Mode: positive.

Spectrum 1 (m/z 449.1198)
121.0285/21 [C7H5O2+] 134.0602/5 [C8H8NO+] 137.0235/22 [C7H5O3+] 150.0552/4 157.0610/5 [C6H9N2O3+] 162.0552/15 [C9H8NO2+] 178.0501/10 [C9H8NO3+] 180.0657/12 [C9H10NO3+] 196.0607/16 [C9H10NO4+] 208.0607/100 [C10H10NO4+] 224.0556/80 [C10H10NO5+] 242.0662/2 293.0773/2
Annotation: Ion C20H21N2O10+, likely [M+H]+ of C20H20N2O10; structure open. Eluted at 347 s.

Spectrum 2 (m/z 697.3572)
86.0967/59 [C5H12N+] 120.0810/100 [C8H10N+] 166.0866/6 [C9H12NO2+] 173.0563/7 177.1023/26 [C10H13N2O+] 183.1132/13 [C9H15N2O2+] 188.1434/8 [C13H18N+] 201.1236/17 [C9H17N2O3+] 205.0975/16 [C11H13N2O2+] 219.1497/12 [C13H19N2O+] 229.1187/43 [C10H17N2O4+] 247.1447/5 [C14H19N2O2+] 265.1548/13 [C14H21N2O3+] 274.1188/10 [C14H16N3O3+] 275.1036/4 286.1403/51 [C12H20N3O5+] 292.1306/6 [C14H18N3O4+] 302.1142/5 [C15H16N3O4+] 304.1665/10 [C16H22N3O3+] 320.1244/36 [C15H18N3O5+] 331.1656/5 [C18H23N2O4+] 387.2033/24 405.2141/39 419.1930/27 [C20H27N4O6+] 433.2091/21 [C21H29N4O6+] 487.2536/4 504.2815/14 [C25H38N5O6+] 532.2768/14 [C26H38N5O7+]
Annotation: Ion C35H49N6O9+, likely [M+H]+ of C35H48N6O9; structure open. Eluted at 327 s.

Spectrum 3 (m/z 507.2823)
86.0966/52 [C5H12N+] 120.0809/100 [C8H10N+] 132.1020/3 141.1023/3 156.1021/2 166.0866/4 [C9H12NO2+] 183.1136/5 [C9H15N2O2+] 201.1236/78 [C9H17N2O3+] 229.1188/40 [C10H17N2O4+] 233.1655/3 235.1076/3 279.1707/34 [C15H23N2O3+] 311.9305/2 331.1660/4 342.2053/3 376.1878/5 [C19H26N3O5+]
Annotation: Ion C25H39N4O7+, likely [M+H]+ of C25H38N4O7; structure open. Eluted at 321 s.

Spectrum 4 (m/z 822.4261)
86.0967/100 [C5H12N+] 169.0977/7 [C8H13N2O2+] 183.1134/5 [C9H15N2O2+] 187.1086/8 [C8H15N2O3+] 187.1444/22 [C9H19N2O2+] 189.0874/7 [C7H13N2O4+] 199.0715/13 [C8H11N2O4+] 201.1237/35 [C9H17N2O3+] 215.1032/17 [C9H15N2O4+] 215.1386/11 [C10H19N2O3+] 217.0823/24 [C8H13N2O5+] 229.1188/25 [C10H17N2O4+] 255.1708/6 [C13H23N2O3+] 279.1701/6 [C15H23N2O3+] 283.1665/7 284.1611/7 298.1396/6 [C13H20N3O5+] 312.1559/30 328.1877/10 330.1662/13 [C14H24N3O6+] 427.1845/7 431.1768/6 443.2121/7 445.1941/7 526.2502/10 544.2613/16 [C23H38N5O10+] 639.3345/7 [C29H47N6O10+] 657.3457/8 [C29H49N6O11+]
Annotation: Ion C38H60N7O13+, likely [M+H]+ of C38H59N7O13; structure open. Eluted at 325 s.

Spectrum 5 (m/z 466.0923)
78.0015/5 [CH4NOS+] 78.0055/4 100.0215/5 114.0373/32 [C5H8NS+] 146.0268/6 166.0686/39 167.0766/6 173.0207/4 173.0715/17 174.0788/11 [C5H9FN5O+] 198.0410/8 208.0433/7 210.0585/49 211.0660/16 223.1226/5 [C15H15N2+] 226.0772/12 239.0299/6 239.1179/5 [C15H15N2O+] 242.0309/9 259.0573/37 285.0703/6 311.9635/4 312.0029/7 312.0360/6 329.0971/6 347.0347/8 404.0927/16 [C16H15FN7O3S+ (loss of C2F2)] 448.0821/100 [C18H13F3N7O2S+ (loss of H2O)]
Annotation: Level 4: C18H15F3N7O3S+. Eluted at 340 s.

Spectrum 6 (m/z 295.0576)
114.0374/5 [C5H8NS+] 120.0445/3 142.0324/16 [C6H8NOS+] 154.0326/2 161.0715/3 173.0713/8 [C10H9N2O+] 176.0202/5 [C6H10NOS2+] 178.0324/3 190.0323/100 [C10H8NOS+] 207.0596/3 224.0196/4 249.0689/3 261.0701/4 [C13H13N2O2S+ (loss of H2S)] 295.0573/79 [precursor]
Annotation: Ion C13H15N2O2S2+, likely [M+H]+ of C13H14N2O2S2; structure open. Eluted at 339 s.
Structure candidates for C13H14N2O2S2 [M+H]+, most likely first: O=CC1CSC(C2CSC(c3ccccc3O)=N2)N1 (in silico) 20% | none of these 80%

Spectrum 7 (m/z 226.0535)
89.0057/2 120.0445/49 [C7H6NO+] 178.0322/42 [C9H8NOS+ (loss of CH4O2)] 190.0322/5 [C10H8NOS+ (loss of 2 H2O)] 208.0429/100 [C10H10NO2S+ (loss of H2O)] 226.0534/63 [precursor]
Annotation: Ion C10H12NO3S+, likely [M+H]+ of C10H11NO3S; structure open. Eluted at 332 s.
Structure candidates for C10H11NO3S [M+H]+, most likely first: OCC1N=C(c2ccccc2O)SC1O (in silico) 5% | Oc1ccccc1C1=NC(C(O)O)CS1 (in silico) 4% | OCC1(O)CSC(c2ccccc2O)=N1 (in silico) 3% | none of these 88%

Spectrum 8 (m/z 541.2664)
86.0966/26 [C5H12N+] 120.0809/100 [C8H10N+] 166.0863/6 [C9H12NO2+] 183.1131/4 201.1237/6 [C9H17N2O3+] 217.1344/2 229.1187/14 [C10H17N2O4+] 235.1080/14 [C12H15N2O3+] 263.1031/5 [C13H15N2O4+] 311.8767/2 311.9084/2 311.9376/2 313.1551/23 [C18H21N2O3+] 376.1872/4
Annotation: Ion C28H37N4O7+, likely [M+H]+ of C28H36N4O7; structure open. Eluted at 318 s.
Structure candidates for C28H36N4O7 [M+H]+, most likely first: CC(C)CC(N)C(=O)NC(CC(=O)O)C(=O)NC(Cc1ccccc1)C(=O)NC(Cc1ccccc1)C(=O)O (in silico) 16% | none of these 84%

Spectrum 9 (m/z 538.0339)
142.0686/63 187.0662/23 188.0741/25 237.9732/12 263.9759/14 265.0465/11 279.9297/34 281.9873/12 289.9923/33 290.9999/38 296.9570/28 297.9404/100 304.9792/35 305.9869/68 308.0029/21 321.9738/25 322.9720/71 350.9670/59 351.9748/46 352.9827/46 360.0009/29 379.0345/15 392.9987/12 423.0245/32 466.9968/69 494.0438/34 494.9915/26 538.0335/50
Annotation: Unassigned. Eluted at 332 s.

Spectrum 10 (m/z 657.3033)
85.0400/3 86.0966/3 89.0599/4 115.0503/18 [C4H7N2O2+] 120.0809/64 [C8H10N+] 130.0656/10 [C9H8N+] 132.0808/19 [C9H10N+] 159.0918/8 [C10H11N2+] 166.0863/16 [C9H12NO2+] 170.0599/3 187.0868/36 [C11H11N2O+] 191.1177/32 [C11H15N2O+] 219.1132/31 [C12H15N2O2+] 229.0981/4 [C13H13N2O2+] 237.1243/9 [C12H17N2O3+] 246.1242/60 [C13H16N3O2+] 253.0826/3 274.1188/100 [C14H16N3O3+] 304.1290/8 [C15H18N3O4+] 384.1943/9 421.1878/30 [C23H25N4O4+] 464.2227/3 492.2265/11
Annotation: Ion C35H41N6O7+, likely [M+H]+ of C35H40N6O7; structure open. Eluted at 337 s.
Structure candidates for C35H40N6O7 [M+H]+, most likely first: CC(NC(=O)C(Cc1ccccc1)NC(=O)C(Cc1c[nH]c2ccccc12)NC(=O)C(N)CO)C(=O)NC(Cc1ccccc1)C(=O)O (in silico) 20% | none of these 80%

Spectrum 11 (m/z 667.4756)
77.9982/6 [C4NO+] 86.0966/58 [C5H12N+] 120.0809/9 [C8H10N+] 169.1332/6 [C9H17N2O+] 183.1495/84 [C10H19N2O+] 185.1654/16 [C10H21N2O+] 197.1287/4 [C10H17N2O2+] 199.1805/8 [C11H23N2O+] 201.1230/6 [C9H17N2O3+] 205.0985/4 211.1444/100 [C11H19N2O2+] 213.1597/14 [C11H21N2O2+] 227.1755/10 [C12H23N2O2+] 245.1859/12 [C12H25N2O3+] 310.2124/11 [C16H28N3O3+] 311.9555/6 311.9894/9 312.0197/6 324.2288/44 [C17H30N3O3+] 342.2387/21 [C17H32N3O4+] 395.3030/5 [C21H39N4O3+] 409.3199/6 423.2971/13 [C22H39N4O4+] 437.3132/10 [C23H41N4O4+] 455.3242/34 [C23H43N4O5+] 508.3873/5 [C27H50N5O4+] 536.3819/17 [C28H50N5O5+] 667.4769/16 [precursor]
Annotation: Ion C34H63N6O7+, likely [M+H]+ of C34H62N6O7; structure open. Eluted at 339 s.

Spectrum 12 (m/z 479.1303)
120.0657/4 137.0235/25 [C7H5O3+] 150.0553/5 [C8H8NO2+] 171.0766/4 178.0501/13 [C9H8NO3+] 196.0607/17 [C9H10NO4+] 224.0556/15 [C10H10NO5+] 238.0714/100 [C11H12NO5+] 256.0820/3
Annotation: Composition C21H23N2O11+; not identified further. Class: Peptidomimetics. Eluted at 343 s.

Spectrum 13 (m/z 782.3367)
88.0396/15 [C3H6NO2+] 130.0653/67 [C9H8N+] 132.0809/27 [C9H10N+] 136.0759/100 [C8H10NO+] 143.0454/32 [C5H7N2O3+] 158.0841/7 159.0768/10 [C6H11N2O3+] 159.0919/28 [C10H11N2+] 169.0762/14 [C11H9N2+] 185.0559/14 [C7H9N2O4+] 187.0714/8 [C7H11N2O4+] 187.0869/25 [C11H11N2O+] 207.1131/20 [C11H15N2O2+] 235.1083/10 [C12H15N2O3+] 239.0822/8 [C14H11N2O2+] 256.1100/13 [C16H16O3+•] 274.1190/97 [C14H16N3O3+] 284.1036/35 [C15H14N3O3+] 285.0863/14 295.1651/19 [C15H23N2O4+] 300.0823/18 302.1141/79 350.1371/9 [C17H16N7O2+] 399.1315/7 [C19H19N4O6+] 417.1409/97 488.1782/60 535.1844/8 651.2415/12 [C31H35N6O10+]
Annotation: Ion C37H48N7O12+, likely [M+H]+ of C37H47N7O12; structure open. Class: Polypeptides. Eluted at 321 s.

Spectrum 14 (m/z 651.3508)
86.0967/17 [C5H12N+] 120.0807/7 [C8H10N+] 127.0866/3 130.0656/7 [C9H8N+] 132.0808/4 136.0759/26 [C8H10NO+] 141.1024/9 [C7H13N2O+] 155.0816/3 159.0920/100 [C10H11N2+] 169.0973/4 [C8H13N2O2+] 170.0605/7 [C11H8NO+] 183.1493/4 [C10H19N2O+] 187.0871/4 200.1437/4 227.1546/3 235.1078/3 249.1600/24 [C14H21N2O2+] 255.1500/8 [C16H19N2O+] 272.1762/16 [C16H22N3O+] 277.1552/12 [C15H21N2O3+] 300.1713/16 [C17H22N3O2+] 334.1754/4 358.1767/4 [C19H24N3O4+] 375.2018/6 [C19H27N4O4+] 418.2129/5 [C25H28N3O3+] 463.2346/18 [C26H31N4O4+] 576.3160/3 651.3450/8 [precursor]
Annotation: Ion C34H47N6O7+, likely [M+H]+ of C34H46N6O7; structure open. Eluted at 319 s.

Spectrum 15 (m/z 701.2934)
99.0554/5 [C4H7N2O+] 120.0809/11 [C8H10N+] 130.0653/11 [C9H8N+] 132.0810/11 [C9H10N+] 136.0758/4 144.0809/8 [C10H10N+] 159.0919/100 [C10H11N2+] 162.0551/2 170.0598/4 [C11H8NO+] 175.0871/4 [C10H11N2O+] 187.0869/12 [C11H11N2O+] 217.0975/3 230.1292/10 [C13H16N3O+] 235.1081/66 [C12H15N2O3+] 258.1243/16 [C14H16N3O2+] 263.1030/42 [C13H15N2O4+] 334.1403/32 [C16H20N3O5+] 351.1345/30 368.1609/18 [C20H22N3O4+] 475.1974/3 492.2232/3 520.2190/7 [C27H30N5O6+]
Annotation: Ion C36H41N6O9+, likely [M+H]+ of C36H40N6O9; structure open. Eluted at 321 s.
Structure candidates for C36H40N6O9 [M+H]+, most likely first: CC(NC(=O)C(Cc1ccccc1)NC(=O)C(N)CC(=O)O)C(=O)NC(Cc1c[nH]c2ccccc12)C(=O)NC(Cc1ccc(O)cc1)C(=O)O (in silico) 22% | none of these 78%

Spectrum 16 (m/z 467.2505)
86.0966/6 [C5H12N+] 125.0708/4 [C6H9N2O+] 165.1025/7 [C9H13N2O+] 167.1181/3 179.1181/18 [C10H15N2O+] 181.0975/25 [C9H13N2O2+] 183.1128/16 [C9H15N2O2+] 193.0978/5 [C10H13N2O2+] 207.1132/16 [C11H15N2O2+] 209.0927/10 [C10H13N2O3+] 234.1597/6 [C13H20N3O+] 236.1400/10 [C12H18N3O2+] 262.1554/53 [C14H20N3O2+] 264.1355/9 [C13H18N3O3+] 264.1703/6 [C14H22N3O2+] 280.1660/18 [C14H22N3O3+] 290.1503/62 [C15H20N3O3+] 293.0417/3 294.0441/4 308.1609/47 [C15H22N3O4+] 318.1453/100 [C16H20N3O4+] 325.0683/8 326.0707/13 335.1716/12 [C16H23N4O4+] 336.1551/16 [C16H22N3O5+] 403.2331/4 [C21H31N4O4+ (loss of CH2O2 + H2O)] 431.2303/4 [C22H31N4O5+ (loss of 2 H2O)] 449.2423/6
Annotation: Composition C22H35N4O7+; not identified further. Eluted at 337 s.

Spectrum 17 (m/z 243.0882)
172.0871/13 [C10H10N3+ (loss of C2HNO2)] 174.1030/1 190.0973/1 198.0662/2 [C11H8N3O+ (loss of CH3NO)] 200.0820/4 [C11H10N3O+ (loss of HNCO)] 216.0771/13 [C11H10N3O2+ (loss of HCN)] 218.0933/1 243.0880/100 [precursor]
Annotation: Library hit: lumichrome; C12H10N4O2; [M+H]+; Cc1cc2nc3[nH]c(=O)[nH]c(=O)c3nc2cc1C. Isomers are not excluded. Eluted at 326 s.

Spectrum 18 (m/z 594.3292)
86.0966/13 [C5H12N+] 130.0652/8 [C9H8N+] 132.0809/11 [C9H10N+] 136.0759/37 [C8H10NO+] 141.1024/4 144.0809/14 [C10H10N+] 159.0919/100 [C10H11N2+] 170.0601/6 [C11H8NO+] 187.0866/3 249.1600/24 [C14H21N2O2+] 273.1604/2 277.1550/11 [C15H21N2O3+] 300.1706/4 301.1550/61 [C17H21N2O3+] 318.1815/41 [C17H24N3O3+] 418.2131/2 463.2348/5 [C26H31N4O4+]
Annotation: Ion C32H44N5O6+, likely [M+H]+ of C32H43N5O6; structure open. Eluted at 332 s.
Structure candidates for C32H43N5O6 [M+H]+, most likely first: CC(C)CC(NC(=O)C(Cc1c[nH]c2ccccc12)NC(=O)C(CC(C)C)NC(=O)C(N)Cc1ccc(O)cc1)C(=O)O (in silico) 6% | CCC(C)C(NC(=O)C(Cc1c[nH]c2ccccc12)NC(=O)C(CC(C)C)NC(=O)C(N)Cc1ccc(O)cc1)C(=O)O (in silico) 4% | none of these 90%

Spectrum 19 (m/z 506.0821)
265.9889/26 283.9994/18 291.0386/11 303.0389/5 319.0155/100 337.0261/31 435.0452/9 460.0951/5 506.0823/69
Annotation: No confident match or formula. Eluted at 343 s.

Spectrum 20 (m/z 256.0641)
86.9902/13 [C3H3OS+] 119.0164/16 [C4H7O2S+] 120.0446/31 [C7H6NO+] 150.0376/2 178.0324/93 [C9H8NOS+ (loss of C2H6O3)] 206.0274/100 [C10H8NO2S+ (loss of CH6O2)] 220.0427/3 224.0380/23 [C10H10NO3S+ (loss of CH4O)] 238.0536/40 [C11H12NO3S+ (loss of H2O)] 256.0641/40 [precursor]
Annotation: Ion C11H14NO4S+, likely [M+H]+ of C11H13NO4S; structure open. Eluted at 345 s.

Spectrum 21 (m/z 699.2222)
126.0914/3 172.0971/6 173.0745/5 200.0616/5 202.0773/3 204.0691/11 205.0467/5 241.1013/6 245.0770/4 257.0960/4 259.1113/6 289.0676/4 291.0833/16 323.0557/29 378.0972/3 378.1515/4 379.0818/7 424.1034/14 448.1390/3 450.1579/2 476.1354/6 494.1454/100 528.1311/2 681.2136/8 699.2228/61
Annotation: Not annotated. Eluted at 330 s.

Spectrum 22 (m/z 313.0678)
84.9599/2 114.0373/6 [C5H8NS+] 120.0446/3 142.0323/17 [C6H8NOS+] 154.0323/2 161.0713/2 173.0713/6 [C10H9N2O+] 174.9005/4 176.0202/6 [C6H10NOS2+] 178.0320/3 180.0481/2 190.0323/100 [C10H8NOS+] 192.9109/3 207.0590/2 208.0430/9 [C10H10NO2S+] 220.9056/2 224.0203/4 [C10H10NOS2+ (loss of C3H7NO2)] 230.8906/2 248.9009/10 249.0695/3 261.0697/3 266.9111/3 277.0469/2 295.0574/89 [C13H15N2O2S2+ (loss of H2O)] 313.0680/26 [precursor]
Annotation: Ion C13H17N2O3S2+, likely [M+H]+ of C13H16N2O3S2; structure open. Eluted at 333 s.
Structure candidates for C13H16N2O3S2 [M+H]+, most likely first: Oc1ccccc1C1=NC(C2NC(C(O)O)CS2)CS1 (in silico) 18% | none of these 82%

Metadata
Source: Escherichia coli
Instrument: Q Exactive
Treatment: domoic acid
Method: chelomics
Strain: Nissle
Material: culture extract
Dataset: 01212021 Chelomics-versus-native-metabolomics benchmarking data
Tags: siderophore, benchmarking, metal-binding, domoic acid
